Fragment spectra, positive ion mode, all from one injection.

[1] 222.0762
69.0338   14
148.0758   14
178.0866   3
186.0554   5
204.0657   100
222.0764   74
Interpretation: Likely formula C11H11NO4 ([M+H]+, ion C11H12NO4+). (p = 0.95). Retention time: 491 s.
Assigned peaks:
- 69.0338: C4H5O+
- 148.0758: C9H10NO+
- 186.0554: C11H8NO2+
- 204.0657: C11H10NO3+
- 222.0764: C11H12NO4+ precursor
Chance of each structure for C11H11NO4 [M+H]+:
- 2-hydroxy-5-(2-methylprop-2-enoylamino)benzoic acid, C=C(C)C(=O)Nc1ccc(O)c(C(=O)O)c1: 16%
- O=C1CCCNc2cc(C(=O)O)ccc2O1: 5%
- 5-[[(E)-but-2-enoyl]amino]-2-hydroxybenzoic acid, CC=CC(=O)Nc1ccc(O)c(C(=O)O)c1: 4%
- other: 75%

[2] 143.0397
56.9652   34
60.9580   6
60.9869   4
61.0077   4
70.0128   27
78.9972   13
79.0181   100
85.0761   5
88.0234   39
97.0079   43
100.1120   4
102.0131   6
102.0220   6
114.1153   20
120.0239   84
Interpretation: Not annotated. Retention time: 375 s.

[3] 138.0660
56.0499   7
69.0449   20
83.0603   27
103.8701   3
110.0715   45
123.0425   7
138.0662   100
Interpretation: Likely formula C6H7N3O ([M+H]+, ion C6H8N3O+). (p = 0.97). Retention time: 416 s.
Assigned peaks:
- 56.0499: C3H6N+
- 69.0449: C3H5N2+
- 83.0603: C4H7N2+
- 110.0715: C5H8N3+
- 123.0425: C5H5N3O+•
- 138.0662: C6H8N3O+ precursor

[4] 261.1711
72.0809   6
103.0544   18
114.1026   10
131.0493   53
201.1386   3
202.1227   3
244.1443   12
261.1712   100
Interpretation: Likely formula C14H20N4O ([M+H]+, ion C14H21N4O+). (p = 0.99). Retention time: 479 s.
Assigned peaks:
- 72.0809: C4H10N+
- 103.0544: C8H7+
- 114.1026: C5H12N3+
- 131.0493: C9H7O+
- 201.1386: C13H17N2+
- 202.1227: C13H16NO+
- 244.1443: C14H18N3O+
- 261.1712: C14H21N4O+ precursor
Chance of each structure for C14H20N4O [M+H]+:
- N-[4-(diaminomethylideneamino)butyl]-3-phenylprop-2-enamide, N=C(N)NCCCCNC(=O)C=Cc1ccccc1 (in silico): 23%
- other: 77%

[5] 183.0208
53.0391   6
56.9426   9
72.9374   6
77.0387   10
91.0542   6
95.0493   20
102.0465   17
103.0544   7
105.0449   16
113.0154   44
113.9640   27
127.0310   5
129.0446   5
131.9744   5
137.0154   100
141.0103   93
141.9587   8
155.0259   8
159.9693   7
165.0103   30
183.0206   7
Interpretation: Likely formula C9H7ClO2 ([M+H]+, ion C9H8ClO2+). (p = 0.72). Retention time: 404 s.
Assigned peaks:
- 53.0391: C4H5+
- 77.0387: C6H5+
- 91.0542: C7H7+
- 95.0493: C6H7O+
- 102.0465: C8H6+•
- 103.0544: C8H7+
- 113.0154: C6H6Cl+
- 127.0310: C7H8Cl+
- 137.0154: C8H6Cl+
- 141.0103: C7H6ClO+
- 155.0259: C8H8ClO+
- 165.0103: C9H6ClO+
- 183.0206: C9H8ClO2+ precursor

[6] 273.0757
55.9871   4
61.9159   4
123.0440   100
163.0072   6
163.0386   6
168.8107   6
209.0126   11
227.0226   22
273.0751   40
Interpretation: Composition C15H13O5+; not identified further. (p = 0.94). Retention time: 477 s.
Assigned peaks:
- 123.0440: C7H7O2+
- 163.0386: C9H7O3+
- 273.0751: C15H13O5+ precursor

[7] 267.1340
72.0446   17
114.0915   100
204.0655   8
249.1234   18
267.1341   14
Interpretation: Likely formula C13H18N2O4 ([M+H]+, ion C13H19N2O4+). (p = 1.00). Retention time: 346 s.
Assigned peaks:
- 72.0446: C3H6NO+
- 114.0915: C6H12NO+
- 204.0655: C11H10NO3+
- 249.1234: C13H17N2O3+
- 267.1341: C13H19N2O4+ precursor

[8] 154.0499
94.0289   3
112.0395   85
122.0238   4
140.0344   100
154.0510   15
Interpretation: Composition C7H8NO3+; not identified further. (p = 1.00). Retention time: 425 s.
Assigned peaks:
- 112.0395: C5H6NO2+
- 140.0344: C6H6NO3+
- 154.0510: C7H8NO3+ precursor

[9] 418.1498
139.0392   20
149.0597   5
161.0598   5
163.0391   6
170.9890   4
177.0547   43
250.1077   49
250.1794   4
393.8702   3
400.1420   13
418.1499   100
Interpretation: C21H23NO8, [M+H]+: N-ethyl-2-pyrrolidinone substituted flavan-3-ols (three hydroxy groups on B-ring) or an isomer (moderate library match). CCN1C(=O)CCC1c1c(O)cc(O)c2c1OC(c1cc(O)c(O)c(O)c1)C(O)C2. Retention time: 474 s.
Assigned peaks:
- 139.0392: C7H7O3+
- 161.0598: C10H9O2+
- 163.0391: C9H7O3+
- 177.0547: C10H9O3+
- 250.1077: C13H16NO4+
- 418.1499: C21H24NO8+ precursor

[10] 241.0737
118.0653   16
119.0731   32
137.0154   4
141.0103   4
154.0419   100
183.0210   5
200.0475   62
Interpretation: Composition C11H14ClN2O2+; not identified further. (p = 0.99). Retention time: 405 s.
Assigned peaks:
- 118.0653: C8H8N+
- 119.0731: C8H9N+•
- 154.0419: C8H9ClN+
- 183.0210: C9H8ClO2+
- 200.0475: C9H11ClNO2+

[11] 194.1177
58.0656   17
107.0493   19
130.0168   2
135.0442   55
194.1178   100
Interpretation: Likely formula C11H16NO2 ([M]+, ion C11H16NO2+). (p = 0.87). Retention time: 323 s.
Assigned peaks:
- 58.0656: C3H8N+
- 107.0493: C7H7O+
- 135.0442: C8H7O2+
- 194.1178: C11H16NO2+ precursor
Chance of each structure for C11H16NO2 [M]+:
- (4-carboxyphenyl)methyl-trimethylazanium, C[N+](C)(C)Cc1ccc(C(=O)O)cc1: 52%
- (3-carboxyphenyl)methyl-trimethylazanium, C[N+](C)(C)Cc1cccc(C(=O)O)c1: 6%
- other: 42%

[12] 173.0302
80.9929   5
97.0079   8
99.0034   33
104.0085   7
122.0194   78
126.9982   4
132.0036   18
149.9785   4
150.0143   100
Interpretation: Not annotated. Retention time: 507 s.

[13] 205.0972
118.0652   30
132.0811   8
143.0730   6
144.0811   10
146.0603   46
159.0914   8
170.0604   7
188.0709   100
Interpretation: C11H12N2O2, seen as [M+H]+. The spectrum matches Tryptophan, NC(Cc1c[nH]c2ccccc12)C(=O)O (MSI level 2). Could also be O=C(O)CNCc1c[nH]c2ccccc12. Retention time: 344 s.
Assigned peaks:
- 118.0652: C8H8N+
- 132.0811: C9H10N+
- 144.0811: C10H10N+
- 146.0603: C9H8NO+
- 159.0914: C10H11N2+
- 170.0604: C11H8NO+
- 188.0709: C11H10NO2+

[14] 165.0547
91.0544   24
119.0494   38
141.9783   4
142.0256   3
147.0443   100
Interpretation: Composition C9H9O3+; not identified further. Likely class: Cinnamic acids and derivatives. (p = 1.00). Retention time: 386 s.
Assigned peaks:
- 91.0544: C7H7+
- 119.0494: C8H7O+
- 147.0443: C9H7O2+

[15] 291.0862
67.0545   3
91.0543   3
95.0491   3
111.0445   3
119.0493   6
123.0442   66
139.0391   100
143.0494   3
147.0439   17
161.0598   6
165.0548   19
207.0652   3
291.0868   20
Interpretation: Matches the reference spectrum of epicatechin. Formula C15H14O6, ion [M+H]+, structure Oc1cc(O)c2c(c1)OC(c1ccc(O)c(O)c1)C(O)C2. The spectrum does not separate it from 3`,4,4`,5,7-Pentahydroxyflavan (Oc1cc(O)c2c(c1)OC(c1ccc(O)c(O)c1)CC2O). Retention time: 397 s.
Assigned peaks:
- 67.0545: C5H7+
- 91.0543: C7H7+
- 95.0491: C6H7O+
- 111.0445: C6H7O2+
- 119.0493: C8H7O+
- 123.0442: C7H7O2+
- 139.0391: C7H7O3+
- 143.0494: C10H7O+
- 147.0439: C9H7O2+
- 161.0598: C10H9O2+
- 165.0548: C9H9O3+
- 207.0652: C11H11O4+
- 291.0868: C15H15O6+ precursor

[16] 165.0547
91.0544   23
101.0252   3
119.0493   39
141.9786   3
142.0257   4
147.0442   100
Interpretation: Composition C9H9O3+; not identified further. (p = 1.00). Retention time: 496 s.
Assigned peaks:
- 91.0544: C7H7+
- 119.0493: C8H7O+
- 147.0442: C9H7O2+

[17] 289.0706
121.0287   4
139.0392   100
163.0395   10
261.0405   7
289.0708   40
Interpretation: Composition C15H13O6+; not identified further. Likely class: Flavonoids. (p = 1.00). Retention time: 524 s.
Assigned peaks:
- 121.0287: C7H5O2+
- 139.0392: C7H7O3+
- 163.0395: C9H7O3+
- 261.0405: C13H9O6+
- 289.0708: C15H13O6+ precursor
Chance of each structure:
- Epigallocatechin, Oc1cc(O)c2c(c1)OC(c1cc(O)c(O)c(O)c1)C(O)C2 as [M+H-H2O]+: 30%
- O=C1C=CC(C2Oc3cc(O)cc(O)c3CC2O)=CC1=O as [M+H]+: 10%
- other: 60%

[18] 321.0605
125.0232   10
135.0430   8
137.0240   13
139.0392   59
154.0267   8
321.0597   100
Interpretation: Likely formula C15H12O8 ([M+H]+, ion C15H13O8+). (p = 0.79). Retention time: 361 s.
Assigned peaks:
- 125.0232: C6H5O3+
- 137.0240: C7H5O3+
- 139.0392: C7H7O3+
- 154.0267: C7H6O4+•
- 321.0597: C15H13O8+ precursor

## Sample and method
Source: Camellia sinensis
Acquired on: Thermo Q-Exactive Focus
Study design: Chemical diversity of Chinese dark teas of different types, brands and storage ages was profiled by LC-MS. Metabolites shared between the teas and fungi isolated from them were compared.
Treatment: Tian-jian tea
Factory: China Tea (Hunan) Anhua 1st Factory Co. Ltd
Time: 2 years storage
Material: dark tea leaves
Project: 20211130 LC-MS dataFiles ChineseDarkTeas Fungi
Tags: Chinese dark teas, fungi
